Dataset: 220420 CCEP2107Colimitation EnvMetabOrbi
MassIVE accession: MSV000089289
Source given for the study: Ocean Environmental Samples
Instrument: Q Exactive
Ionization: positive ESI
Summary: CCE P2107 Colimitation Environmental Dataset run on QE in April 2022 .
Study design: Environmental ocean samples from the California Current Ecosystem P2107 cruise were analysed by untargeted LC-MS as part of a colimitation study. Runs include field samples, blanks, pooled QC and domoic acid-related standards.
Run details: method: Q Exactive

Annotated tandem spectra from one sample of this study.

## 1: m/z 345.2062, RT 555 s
(345.2059 100.0) (precursor); (327.1956 7.1) (C21H27O3+); (313.1797 20.3) (C20H25O3+); (295.1690 12.3) (C20H23O2+); (285.1852 5.8) (C19H25O2+); (271.1692 8.5) (C18H23O2+); (267.1744 6.5) (C19H23O+); (253.1588 11.9) (C18H21O+); (239.1072 9.8); (229.1224 12.2) (C15H17O2+); (217.1228 8.6) (C14H17O2+); (215.1069 5.6) (C14H15O2+); (211.1122 9.7) (C15H15O+); (201.1274 5.8) (C14H17O+); (187.1120 8.9) (C13H15O+); (183.1169 6.2) (C14H15+); (177.0911 9.6) (C11H13O2+); (173.0964 5.8) (C12H13O+); (165.0911 11.9) (C10H13O2+); (161.0962 7.1) (C11H13O+); (159.1172 5.7) (C12H15+); (155.1068 10.9) (C9H15O2+); (149.0961 7.3) (C10H13O+); (143.0856 6.0) (C11H11+); (135.0806 8.1) (C9H11O+); (133.1013 6.0); (121.0649 7.3) (C8H9O+); (119.0857 7.1) (C9H11+); (113.0961 5.6) (C7H13O+); (109.0648 9.4) (C7H9O+); (107.0856 8.8) (C8H11+); (105.0699 6.8) (C8H9+); (95.0856 6.9) (C7H11+); (93.0700 6.1) (C7H9+); (83.0494 5.8) (C5H7O+); (81.0701 11.9) (C6H9+).
Result: Composition C21H29O4+; not identified further. (p = 1.00)

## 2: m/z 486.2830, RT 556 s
(486.2831 100.0) (precursor); (395.2071 39.8); (339.1443 25.3); (323.1862 18.3) (C18H27O5+); (267.1226 19.5) (C14H19O5+); (219.1746 15.1) (C15H23O+); (191.0916 14.6) (C8H15O5+); (173.0814 24.0) (C8H13O4+); (163.1118 17.7) (C11H15O+); (159.1172 5.3) (C12H15+); (159.0811 5.6) (C11H11O+); (157.1014 5.1) (C12H13+); (149.0962 5.9) (C10H13O+); (149.0599 10.0) (C9H9O2+); (147.0803 5.5) (C10H11O+); (145.1010 7.0); (135.0805 7.4) (C9H11O+); (133.1013 6.3); (131.0861 6.3) (C10H11+); (123.1172 6.0) (C9H15+); (121.1013 6.1) (C9H13+); (119.0856 8.4) (C9H11+); (109.1012 7.7) (C8H13+); (109.0649 6.8) (C7H9O+); (107.0856 9.5) (C8H11+); (107.0493 8.3) (C7H7O+); (105.0703 5.2) (C8H9+); (104.1072 14.7) (C5H14NO+); (101.0598 5.9) (C5H9O2+); (97.0649 5.5) (C6H9O+); (95.0858 8.3) (C7H11+); (95.0493 6.6) (C6H7O+); (93.0703 6.5) (C7H9+); (91.0544 6.5) (C7H7+); (83.0494 12.4) (C5H7O+); (81.0702 8.4) (C6H9+).
Result: Composition C26H41NNaO6+; not identified further. This ion alone may not settle the call. (p = 0.98)

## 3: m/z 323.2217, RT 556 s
(155.1068 100.0) (C9H15O2+); (137.0962 3.5); (133.1012 1.1); (119.0855 1.0); (113.0962 45.2) (C7H13O+); (97.0649 23.0) (C6H9O+); (95.0856 13.7) (C7H11+); (93.0700 4.0) (C7H9+).
Result: Tentative composition C19H31O4+. (p = 0.80)

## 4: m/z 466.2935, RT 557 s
(448.2843 10.5); (431.2537 4.1); (417.1845 5.3); (234.1341 8.3); (185.1320 3.9); (184.0735 100.0) (C5H15NO4P+); (179.1070 4.2) (C11H15O2+); (173.1331 4.1) (C13H17+); (173.0965 4.6) (C12H13O+); (171.1167 4.0) (C13H15+); (159.1170 5.5) (C12H15+); (157.1014 4.0); (155.1061 4.3) (C9H15O2+); (149.0961 4.8) (C10H13O+); (147.1166 4.3) (C11H15+); (147.0805 4.0) (C10H11O+); (145.1009 5.6); (135.1168 3.9); (135.0804 4.1) (C9H11O+); (133.1013 7.2); (131.0856 4.7) (C10H11+); (124.9999 7.6) (C2H6O4P+); (123.0804 4.4) (C8H11O+); (121.1014 7.8) (C9H13+); (119.0857 5.6) (C9H11+); (109.1014 7.6) (C8H13+); (109.0650 6.4) (C7H9O+); (107.0856 6.8) (C8H11+); (105.0701 5.4) (C8H9+); (104.1071 97.8) (C5H14NO+); (97.0648 4.4) (C6H9O+); (95.0857 7.6) (C7H11+); (95.0494 5.0) (C6H7O+); (93.0700 5.7) (C7H9+); (86.0966 21.3) (C5H12N+); (81.0701 5.8) (C6H9+).
Result: lysophosphatidylcholine; LPC 14:1; C22H44NO7P; [M+H]+. The chain is known only by its carbons and double bonds.

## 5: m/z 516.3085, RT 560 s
(516.3088 12.3) (precursor); (498.2984 6.9) (C26H45NO6P+); (258.1106 1.1); (184.0735 100.0) (C5H15NO4P+); (124.9999 10.3) (C2H6O4P+); (104.1071 89.4) (C5H14NO+); (86.0966 24.8) (C5H12N+).
Result: LPC 18:4, C26H46NO7P, [M+H]+; lysophosphatidylcholine by its class-specific fragments.

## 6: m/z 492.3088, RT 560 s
(474.2984 7.6) (C24H45NO6P+); (309.2426 1.5); (184.0735 100.0) (C5H15NO4P+); (124.9999 8.4) (C2H6O4P+); (104.1071 89.1) (C5H14NO+); (95.0857 1.2); (86.0966 20.0) (C5H12N+); (81.0701 1.3).
Result: LPC 16:2, C24H46NO7P, [M+H]+; lysophosphatidylcholine by its class-specific fragments. The chain is known only by its carbons and double bonds.

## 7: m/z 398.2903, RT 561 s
(313.2161 18.4) (C21H29O2+); (299.2006 13.1) (C20H27O2+); (281.1903 17.0) (C20H25O+); (239.1796 12.9); (219.1381 42.4); (215.1432 12.5) (C15H19O+); (211.1121 12.7) (C15H15O+); (201.1274 14.4) (C14H17O+); (197.1326 15.1) (C15H17+); (187.1119 47.2) (C13H15O+); (185.1325 16.1) (C14H17+); (183.1170 24.5) (C14H15+); (171.1168 18.5) (C13H15+); (169.1013 36.0) (C13H13+); (159.1170 29.3) (C12H15+); (157.1013 21.1) (C12H13+); (155.0856 11.5) (C12H11+); (147.1169 100.0) (C11H15+); (147.0806 12.1) (C10H11O+); (145.1013 51.4); (143.0857 22.4) (C11H11+); (141.0699 11.8) (C11H9+); (133.1012 19.8); (131.0856 26.7) (C10H11+); (129.0699 17.7) (C10H9+); (119.0856 43.5) (C9H11+); (117.0700 18.9) (C9H9+); (109.0649 12.6) (C7H9O+); (107.0856 15.2) (C8H11+); (105.0700 57.6) (C8H9+); (97.0649 15.7) (C6H9O+); (95.0856 13.5) (C7H11+); (93.0700 21.5) (C7H9+); (91.0543 39.4) (C7H7+); (81.0701 26.8) (C6H9+); (79.0545 16.4) (C6H7+).
Result: C22H40NO5+; most likely C22H36O5 as [M+NH4]+. No structure assigned. (p = 0.97)

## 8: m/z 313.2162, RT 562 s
(313.2163 16.8) (precursor); (295.1685 4.5); (281.1903 4.9) (C20H25O+); (268.2637 28.8); (253.1590 12.0) (C18H21O+); (239.1797 5.6) (C18H23+); (229.1225 12.9) (C15H17O2+); (225.1639 4.4) (C17H21+); (211.1119 5.9) (C15H15O+); (197.1328 5.9) (C15H17+); (197.0960 5.1) (C14H13O+); (187.1330 27.6); (185.1326 5.6) (C14H17+); (183.1169 10.1) (C14H15+); (172.1698 9.2); (171.1168 8.6) (C13H15+); (169.1013 15.4) (C13H13+); (157.1014 7.8) (C12H13+); (155.1067 27.8) (C9H15O2+); (145.1013 5.3); (143.0856 6.5) (C11H11+); (142.1591 6.4); (141.0911 29.1) (C8H13O2+); (133.1012 5.4); (131.0856 5.0) (C10H11+); (129.0701 5.6) (C10H9+); (123.0805 73.1) (C8H11O+); (119.0857 6.2) (C9H11+); (107.0857 5.2) (C8H11+); (105.0700 7.4) (C8H9+); (95.0856 100.0) (C7H11+); (93.0701 7.0) (C7H9+); (91.0543 5.0) (C7H7+); (83.0494 6.5) (C5H7O+); (81.0701 26.2) (C6H9+); (79.0545 8.2) (C6H7+).
Result: Composition C21H29O2+; not identified further. (p = 1.00)

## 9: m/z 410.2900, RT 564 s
(285.2425 36.3) (C17H33O3+); (227.1432 30.7); (213.1274 33.0) (C15H17O+); (209.1327 49.8) (C16H17+); (197.1328 27.1) (C15H17+); (195.1202 58.8); (187.1118 49.7) (C13H15O+); (185.1325 46.8) (C14H17+); (183.1169 60.7) (C14H15+); (182.0578 87.8) (C9H10O4+•); (181.1011 45.2) (C14H13+); (171.1168 48.1) (C13H15+); (169.1013 100.0) (C13H13+); (167.0856 32.1) (C13H11+); (161.0962 28.8) (C11H13O+); (159.1169 58.2) (C12H15+); (157.1013 52.1) (C12H13+); (155.0856 36.1) (C12H11+); (147.0805 31.2) (C10H11O+); (145.1013 70.4); (143.0856 74.3) (C11H11+); (141.0699 65.2) (C11H9+); (133.1012 42.4); (131.0856 87.9) (C10H11+); (129.0699 62.7) (C10H9+); (121.1012 26.9) (C9H13+); (119.0856 56.1) (C9H11+); (117.0699 83.4) (C9H9+); (107.0855 42.9) (C8H11+); (105.0699 52.4) (C8H9+); (95.0856 39.4) (C7H11+); (93.0699 62.0) (C7H9+); (91.0543 78.0) (C7H7+); (89.0598 26.3); (81.0701 68.5) (C6H9+); (79.0545 54.4) (C6H7+).
Result: C23H40NO5+; most likely C23H36O5 as [M+NH4]+. No structure assigned. (p = 0.94)

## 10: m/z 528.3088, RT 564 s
(528.3094 17.3) (precursor); (510.2986 7.5) (C27H45NO6P+); (492.3330 6.3); (184.0735 100.0) (C5H15NO4P+); (145.1010 1.3); (136.0754 1.3); (133.1010 1.2); (131.0855 1.4); (124.9999 9.4) (C2H6O4P+); (119.0856 1.7); (109.1011 1.1); (109.0647 1.1); (107.0856 1.6); (105.0699 1.5); (104.1071 90.9) (C5H14NO+); (95.0857 1.6); (95.0491 1.1); (93.0700 1.8); (91.0541 1.5); (86.0966 23.0) (C5H12N+); (81.0700 1.4); (79.0545 1.4).
Result: Fragments are those of a lysophosphatidylcholine. Mass fits LPC 19:5, C27H46NO7P, as [M+H]+.

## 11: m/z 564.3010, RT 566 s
(401.2177 45.4) (C20H33O8+); (387.2018 7.1) (C19H31O8+); (254.1390 10.0) (C13H20NO4+); (215.1272 24.5) (C11H19O4+); (201.1119 19.4) (C10H17O4+); (198.1125 9.7) (C10H16NO3+); (187.0967 100.0) (C9H15O4+); (184.0735 8.1); (183.1018 9.2) (C10H15O3+); (169.0862 8.1) (C9H13O3+); (165.0913 8.0) (C10H13O2+); (162.0763 42.1) (C6H12NO4+); (161.0962 6.8) (C11H13O+); (161.0811 15.6) (C7H13O4+); (149.0961 7.6) (C10H13O+); (145.1014 7.4); (143.0705 18.8) (C7H11O3+); (140.1069 10.7); (135.0805 18.4) (C9H11O+); (133.1012 6.7); (129.0549 18.9) (C6H9O3+); (123.0806 9.7) (C8H11O+); (121.1013 8.0) (C9H13+); (119.0857 7.3) (C9H11+); (115.0757 8.2) (C6H11O2+); (111.0442 41.1) (C6H7O2+); (109.0650 8.9) (C7H9O+); (107.0856 11.5) (C8H11+); (105.0701 6.8) (C8H9+); (104.1072 7.7); (101.0599 12.5) (C5H9O2+); (97.0650 8.0) (C6H9O+); (95.0855 10.0) (C7H11+); (95.0494 7.7) (C6H7O+); (93.0701 7.5) (C7H9+); (83.0495 10.7) (C5H7O+).
Result: Composition C26H46NO12+; not identified further. Likely class: Carboxylic acids and derivatives. (p = 0.99)

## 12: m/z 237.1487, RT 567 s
(237.1477 17.6) (precursor); (219.1382 79.7) (C14H19O2+); (205.1225 85.9) (C13H17O2+); (204.1145 9.5); (191.1432 24.3); (190.0988 8.7); (187.1120 22.8) (C13H15O+); (177.1275 22.5) (C12H17O+); (177.0914 15.6) (C11H13O2+); (172.0886 4.1); (169.1012 4.8); (163.1119 10.0) (C11H15O+); (163.0757 5.4) (C10H11O2+); (161.1327 68.1) (C12H17+); (159.1171 100.0) (C12H15+); (159.0815 3.9); (149.1327 6.3) (C11H17+); (149.0963 12.2) (C10H13O+); (145.1012 11.0); (144.0936 9.2); (135.1169 14.3) (C10H15+); (135.0806 6.2) (C9H11O+); (133.1013 16.5); (131.0857 30.2) (C10H11+); (125.0962 6.0); (121.1013 16.2) (C9H13+); (121.0650 4.3) (C8H9O+); (119.0857 21.0) (C9H11+); (117.0700 10.9) (C9H9+); (107.0856 13.9) (C8H11+); (105.0700 12.1) (C8H9+); (95.0856 5.7) (C7H11+); (93.0700 6.4) (C7H9+); (91.0543 6.4) (C7H7+); (81.0702 6.3) (C6H9+); (79.0546 4.6) (C6H7+).
Result: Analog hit: Methyl jasmonate | CCC=CCC1C(=O)CCC1CC(=O)OC | [M+H]+ | delta +12.0000 | +C. 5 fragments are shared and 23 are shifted. That gives C14H20O3 ([M+H]+). The link is tentative.

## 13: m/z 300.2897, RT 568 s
(283.1906 14.9); (283.1546 9.9); (282.2795 100.0) (C18H36NO+); (265.1807 4.3); (264.2689 10.4) (C18H34N+); (252.2687 13.6) (C17H34N+); (251.1641 3.1); (251.1282 3.1); (233.1540 4.7); (223.1695 24.8); (219.1390 3.6); (205.1226 3.3); (201.1272 3.4); (183.1174 4.0); (173.1325 3.3); (167.1068 4.3); (159.1170 5.8); (153.0913 3.6); (150.0915 11.2); (149.0963 5.3); (145.1017 4.8); (135.1172 4.6) (C10H15+); (133.1012 3.3); (131.0857 3.0); (125.0960 3.1); (123.1171 3.6); (121.1012 9.0) (C9H13+); (109.1014 5.5) (C8H13+); (107.0855 6.1) (C8H11+); (97.1012 3.8); (95.0856 10.3) (C7H11+); (93.0700 5.7) (C7H9+); (91.0543 3.7); (83.0858 6.6) (C6H11+); (81.0702 7.8) (C6H9+); (79.0544 4.5) (C6H7+).
Result: C18H38NO2+; most likely C18H37NO2 as [M+H]+. No structure assigned. (p = 1.00)

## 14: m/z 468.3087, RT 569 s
(468.3087 16.6) (precursor); (450.2980 8.7) (C22H45NO6P+); (391.2242 1.0); (285.2425 3.5); (258.1105 1.1); (184.0734 100.0) (C5H15NO4P+); (124.9999 7.5) (C2H6O4P+); (104.1070 89.8) (C5H14NO+); (86.0965 18.8) (C5H12N+).
Result: [M+H]+ of LPC 14:0, C22H46NO7P (rule-based lipid annotation). Branching and the place of the chain on the backbone are not determined.

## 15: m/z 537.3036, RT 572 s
(537.3010 100.0) (precursor); (519.2935 55.4) (C27H44NaO8+); (429.2601 12.1); (393.1891 7.1) (C19H30NaO7+); (321.2036 6.9) (C17H30NaO4+); (309.1317 5.6) (C14H22NaO6+); (303.1928 7.8) (C17H28NaO3+); (189.1275 4.7) (C13H17O+); (179.1067 4.8) (C11H15O2+); (159.1172 4.7) (C12H15+); (157.1014 6.2) (C12H13+); (151.0753 5.6) (C9H11O2+); (149.0965 8.5) (C10H13O+); (145.1018 8.4); (139.0154 9.4); (135.1167 5.8) (C10H15+); (135.0809 7.5) (C9H11O+); (133.1009 8.2); (131.0857 8.1) (C10H11+); (127.0759 6.8) (C7H11O2+); (123.0804 5.9) (C8H11O+); (121.1013 7.9) (C9H13+); (119.0855 6.6) (C9H11+); (109.1014 6.4) (C8H13+); (109.0651 10.4) (C7H9O+); (107.0857 8.5) (C8H11+); (105.0699 7.5) (C8H9+); (104.1072 18.9); (99.0441 6.1) (C5H7O2+); (95.0858 9.3) (C7H11+); (95.0492 7.5) (C6H7O+); (93.0702 9.0) (C7H9+); (91.0544 5.5) (C7H7+); (83.0494 5.0) (C5H7O+); (81.0701 9.3) (C6H9+); (79.0544 5.3) (C6H7+).
Result: C27H46NaO9+; most likely C27H46O9 as [M+Na]+. No structure assigned. (p = 0.98)

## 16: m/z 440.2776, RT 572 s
(391.2172 3.6); (373.2002 4.5); (299.2591 7.8) (C18H35O3+); (285.2427 100.0) (C17H33O3+); (183.1173 3.6); (173.0962 3.8); (161.0965 4.9) (C11H13O+); (159.1171 4.3) (C12H15+); (155.1066 4.2) (C9H15O2+); (149.0963 4.9) (C10H13O+); (147.1169 4.0); (147.0808 4.1) (C10H11O+); (145.1013 6.0); (143.0857 4.0); (135.1171 4.7) (C10H15+); (135.0806 4.8) (C9H11O+); (133.1012 5.6); (131.0857 4.6) (C10H11+); (123.1169 5.1) (C9H15+); (123.0807 4.6) (C8H11O+); (121.1014 5.1) (C9H13+); (119.0858 5.8) (C9H11+); (109.1014 9.3) (C8H13+); (109.0651 5.0) (C7H9O+); (107.0856 7.1) (C8H11+); (105.0699 5.3) (C8H9+); (97.0649 4.6) (C6H9O+); (95.0856 10.1) (C7H11+); (95.0493 4.3) (C6H7O+); (93.0700 7.4) (C7H9+); (91.0540 3.6); (89.0600 4.4) (C4H9O2+); (85.1013 3.9); (83.0493 3.8); (81.0702 8.4) (C6H9+); (76.0760 10.1) (C3H10NO+).
Result: Composition C20H43NO7P+; not identified further. Possibly formed in the source. (p = 0.92)

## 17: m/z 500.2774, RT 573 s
(359.2584 100.0) (C23H35O3+); (328.2638 21.2) (C22H34NO+); (285.2214 9.5) (C20H29O+); (267.2108 10.0) (C20H27+); (216.0634 8.4) (C5H15NO6P+); (201.1639 16.1) (C15H21+); (198.0528 8.2) (C5H13NO5P+); (187.1481 8.2) (C14H19+); (185.1326 9.8) (C14H17+); (173.1327 12.0) (C13H17+); (173.0211 8.0) (C3H10O6P+); (171.1167 9.5) (C13H15+); (161.1326 7.9) (C12H17+); (159.1170 19.1) (C12H15+); (157.1014 11.9) (C12H13+); (147.1169 11.2) (C11H15+); (145.1013 23.3); (143.0856 12.5) (C11H11+); (135.1168 10.3) (C10H15+); (133.1012 22.1); (131.0856 38.3) (C10H11+); (129.0699 12.7) (C10H9+); (129.0546 15.6) (C6H9O3+); (121.1012 17.8) (C9H13+); (119.0856 30.6) (C9H11+); (117.0699 26.1) (C9H9+); (109.1013 11.8) (C8H13+); (107.0856 23.9) (C8H11+); (105.0700 28.0) (C8H9+); (98.9843 20.9) (H4O4P+); (97.0649 10.8) (C6H9O+); (95.0856 29.5) (C7H11+); (93.0700 39.7) (C7H9+); (91.0543 41.4) (C7H7+); (81.0701 29.7) (C6H9+); (79.0545 34.9) (C6H7+).
Result: [M+H]+ of LPE 20:5, C25H42NO7P (rule-based lipid annotation).

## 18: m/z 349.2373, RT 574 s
(349.2376 39.2) (precursor); (257.1902 81.4) (C18H25O+); (239.1797 58.7) (C18H23+); (229.1953 50.9) (C17H25+); (215.1797 100.0) (C16H23+); (213.1640 26.5) (C16H21+); (197.1326 23.3); (187.1482 22.8) (C14H19+); (183.1170 25.3) (C14H15+); (175.1483 24.5) (C13H19+); (173.1326 45.1) (C13H17+); (171.1169 21.8) (C13H15+); (169.1012 26.5) (C13H13+); (161.1327 22.3) (C12H17+); (159.1170 39.6) (C12H15+); (157.1013 20.0) (C12H13+); (147.1169 20.8) (C11H15+); (145.1013 43.7); (143.0856 18.1) (C11H11+); (135.1169 20.8) (C10H15+); (133.1013 35.4); (131.0856 44.9) (C10H11+); (129.0700 19.6) (C10H9+); (129.0547 21.0) (C6H9O3+); (121.1013 25.7) (C9H13+); (119.0856 37.3) (C9H11+); (117.0699 32.1) (C9H9+); (109.1013 17.5) (C8H13+); (107.0856 23.6) (C8H11+); (105.0699 28.7) (C8H9+); (101.0598 25.2) (C5H9O2+); (95.0856 27.6) (C7H11+); (93.0700 31.3) (C7H9+); (91.0543 31.4) (C7H7+); (81.0701 26.6) (C6H9+); (79.0545 20.9) (C6H7+).
Result: Composition C21H33O4+; not identified further. (p = 1.00)
